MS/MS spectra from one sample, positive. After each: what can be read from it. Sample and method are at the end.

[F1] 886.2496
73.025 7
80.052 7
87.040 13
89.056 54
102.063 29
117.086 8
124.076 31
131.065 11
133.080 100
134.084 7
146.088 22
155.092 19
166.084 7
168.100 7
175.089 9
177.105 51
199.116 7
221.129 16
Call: No annotation. Retention 5.5 min.

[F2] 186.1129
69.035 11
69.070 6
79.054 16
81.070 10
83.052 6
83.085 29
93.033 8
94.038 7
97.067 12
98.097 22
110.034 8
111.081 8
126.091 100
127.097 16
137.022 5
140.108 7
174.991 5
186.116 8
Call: Ion C9H16NO3+, likely [M+H]+ of C9H15NO3; structure open. Retention 3.4 min.
Fragment ions: 69.070 C5H9+ | 79.054 C6H7+ | 81.070 C6H9+ | 83.085 C6H11+ | 93.033 C6H5O+ (C3H11NO2 lost) | 98.097 C6H12N+ (C3H4O3 lost) | 111.081 C7H11O+ (C2H5NO2 lost) | 126.091 C7H12NO+ (C2H4O2 lost) | 140.108 C8H14NO+ (CH2O2 lost)

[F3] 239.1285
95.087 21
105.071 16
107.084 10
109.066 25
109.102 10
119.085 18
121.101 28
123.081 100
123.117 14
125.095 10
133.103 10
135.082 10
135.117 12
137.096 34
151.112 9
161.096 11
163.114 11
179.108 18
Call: Ion formula C13H19O4+; adduct and structure open. Retention 10.9 min.
Fragment ions: 95.087 C7H11+ | 105.071 C8H9+ | 107.084 C8H11+ | 109.066 C7H9O+ | 109.102 C8H13+ | 119.085 C9H11+ | 121.101 C9H13+ | 123.081 C8H11O+ | 123.117 C9H15+ | 125.095 C8H13O+ | 135.082 C9H11O+ | 135.117 C10H15+ | 137.096 C9H13O+ | 151.112 C10H15O+ (C3H4O3 lost) | 161.096 C11H13O+ (C2H6O3 lost) | 179.108 C11H15O2+ (C2H4O2 lost)
Ranked candidates for C13H18O4 [M+H]+: 0.13 CC12C=CC3(OO1)C(C)(C)CCC(=O)C3(C)O2 | 0.87 something else

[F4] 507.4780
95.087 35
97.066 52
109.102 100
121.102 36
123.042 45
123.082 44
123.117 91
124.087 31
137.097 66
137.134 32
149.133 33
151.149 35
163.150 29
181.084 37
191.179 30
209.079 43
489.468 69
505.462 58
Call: Level 4: C33H62O3 | [M+H]+. Retention 10.4 min.
Fragment ions: 95.087 C7H11+ | 97.066 C6H9O+ | 109.102 C8H13+ | 121.102 C9H13+ | 123.082 C8H11O+ | 123.117 C9H15+ | 137.097 C9H13O+ | 137.134 C10H17+ | 149.133 C11H17+ | 151.149 C11H19+ | 163.150 C12H19+ | 191.179 C14H23+ | 489.468 C33H61O2+ (H2O lost)

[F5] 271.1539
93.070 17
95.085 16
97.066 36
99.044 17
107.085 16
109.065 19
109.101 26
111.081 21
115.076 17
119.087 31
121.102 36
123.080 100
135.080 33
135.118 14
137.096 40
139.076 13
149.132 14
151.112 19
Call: Ion formula C14H23O5+; adduct and structure open. Retention 10.9 min.
Fragment ions: 93.070 C7H9+ | 95.085 C7H11+ | 97.066 C6H9O+ | 99.044 C5H7O2+ | 107.085 C8H11+ | 109.065 C7H9O+ | 109.101 C8H13+ | 111.081 C7H11O+ | 115.076 C6H11O2+ | 119.087 C9H11+ | 121.102 C9H13+ | 123.080 C8H11O+ | 135.080 C9H11O+ | 135.118 C10H15+ | 137.096 C9H13O+ | 139.076 C8H11O2+ | 149.132 C11H17+ | 151.112 C10H15O+

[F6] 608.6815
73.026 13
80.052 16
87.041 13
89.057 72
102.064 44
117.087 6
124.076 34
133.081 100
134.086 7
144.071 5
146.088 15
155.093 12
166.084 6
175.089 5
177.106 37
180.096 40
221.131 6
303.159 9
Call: No annotation. Retention 5.0 min.

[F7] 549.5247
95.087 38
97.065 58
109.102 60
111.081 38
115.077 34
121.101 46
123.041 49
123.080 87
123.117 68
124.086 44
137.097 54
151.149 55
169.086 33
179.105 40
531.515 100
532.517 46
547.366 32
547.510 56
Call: Formula only (level 4): ion C36H69O3+; adduct uncertain. Retention 10.9 min.
Fragment ions: 95.087 C7H11+ | 97.065 C6H9O+ | 109.102 C8H13+ | 111.081 C7H11O+ | 121.101 C9H13+ | 123.080 C8H11O+ | 123.117 C9H15+ | 137.097 C9H13O+ | 151.149 C11H19+ | 169.086 C9H13O3+ | 179.105 C11H15O2+ | 531.515 C36H67O2+ (H2O lost)

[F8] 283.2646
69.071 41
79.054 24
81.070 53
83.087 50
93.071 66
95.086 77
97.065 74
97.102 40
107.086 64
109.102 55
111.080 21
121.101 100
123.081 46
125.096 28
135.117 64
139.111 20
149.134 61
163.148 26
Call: Ion C18H35O2+, likely [M+H]+ of C18H34O2; structure open. Retention 7.6 min.
Fragment ions: 69.071 C5H9+ | 79.054 C6H7+ | 81.070 C6H9+ | 83.087 C6H11+ | 93.071 C7H9+ | 95.086 C7H11+ | 97.065 C6H9O+ | 97.102 C7H13+ | 107.086 C8H11+ | 109.102 C8H13+ | 111.080 C7H11O+ | 121.101 C9H13+ | 123.081 C8H11O+ | 125.096 C8H13O+ | 135.117 C10H15+ | 139.111 C9H15O+ | 149.134 C11H17+

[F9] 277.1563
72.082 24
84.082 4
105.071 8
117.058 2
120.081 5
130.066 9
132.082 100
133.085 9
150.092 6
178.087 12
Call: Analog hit: Valylphenylalanine | CC(C)C(N)C(=O)NC(Cc1ccccc1)C(=O)O | [M+H]+ | delta +12.0000 | +C. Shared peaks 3, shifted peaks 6. Likely C15H20N2O3, observed as [M+H]+. The scaffold is a hypothesis. Retention 3.6 min.
Fragment ions: 72.082 C4H10N+ | 84.082 C5H10N+ | 105.071 C8H9+ | 120.081 C8H10N+ | 130.066 C9H8N+ | 132.082 C9H10N+ | 178.087 C10H12NO2+ (C5H9NO lost)

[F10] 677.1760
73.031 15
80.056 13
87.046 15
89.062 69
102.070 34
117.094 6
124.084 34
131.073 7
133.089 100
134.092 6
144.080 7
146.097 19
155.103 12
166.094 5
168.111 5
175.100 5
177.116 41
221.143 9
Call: Unassigned. Retention 5.3 min.

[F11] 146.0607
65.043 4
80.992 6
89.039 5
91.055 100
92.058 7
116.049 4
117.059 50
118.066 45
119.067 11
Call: Ion formula C9H8NO+; adduct and structure open. Likely class: Indoles and derivatives. Retention 3.6 min.
Fragment ions: 89.039 C7H5+ (C2H3NO lost) | 91.055 C7H7+ (C2HNO lost) | 118.066 C8H8N+ (CO lost)

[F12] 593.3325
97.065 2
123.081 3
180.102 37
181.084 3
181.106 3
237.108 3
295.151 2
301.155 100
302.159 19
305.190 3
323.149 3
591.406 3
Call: Ion formula C33H45N4O6+; adduct and structure open. Likely class: Tetrapyrroles and derivatives. Retention 7.1 min.
Fragment ions: 180.102 C10H14NO2+ | 301.155 C17H21N2O3+

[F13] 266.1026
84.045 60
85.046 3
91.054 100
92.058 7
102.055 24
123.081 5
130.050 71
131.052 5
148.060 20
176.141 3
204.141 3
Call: Putatively N-Phenylacetylglutamic acid (C13H15NO5, [M+H]+): O=C(O)CCC(NC(=O)Cc1ccccc1)C(=O)O. Class: Organic acids and derivatives > Carboxylic acids and derivatives. Retention 3.0 min.
Fragment ions: 84.045 C4H6NO+ | 91.054 C7H7+ benzyl/tropylium | 102.055 C4H8NO2+ | 130.050 C5H8NO3+ | 148.060 C5H10NO4+

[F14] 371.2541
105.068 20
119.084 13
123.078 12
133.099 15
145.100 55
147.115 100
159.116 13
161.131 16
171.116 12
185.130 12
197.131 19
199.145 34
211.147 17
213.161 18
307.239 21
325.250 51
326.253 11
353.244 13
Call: Ion formula C24H35O3+; adduct and structure open. Likely class: Steroids and steroid derivatives. Retention 6.2 min.
Fragment ions: 105.068 C8H9+ | 119.084 C9H11+ | 145.100 C11H13+ | 147.115 C11H15+ | 159.116 C12H15+ | 171.116 C13H15+ | 197.131 C15H17+ | 211.147 C16H19+ | 325.250 C23H33O+ (CH2O2 lost) | 353.244 C24H33O2+ (H2O lost)
Ranked candidates for C24H34O3 [M+H]+: 0.10 CC(CCC(=O)O)C1CCC2C3C=CC4C=CCCC4(C)C3CC(=O)C12C (in silico) | 0.04 3-Oxo-5beta-chola-8(14),11-dien-24-oic Acid, CC(CCC(=O)O)C1CCC2=C3CCC4CC(=O)CCC4(C)C3C=CC21C | 0.86 something else

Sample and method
Species: Homo sapiens
Instrument: maXis
Study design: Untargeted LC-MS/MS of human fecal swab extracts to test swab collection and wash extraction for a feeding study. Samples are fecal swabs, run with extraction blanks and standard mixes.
Sample metadata: method: C18 RP-UHPLC, positive ESI, Bruker maXis Impact HD; material: feces (swab extract); extract: 90% ethanol, resuspended in 50% methanol
Dataset: feeding study
Accession: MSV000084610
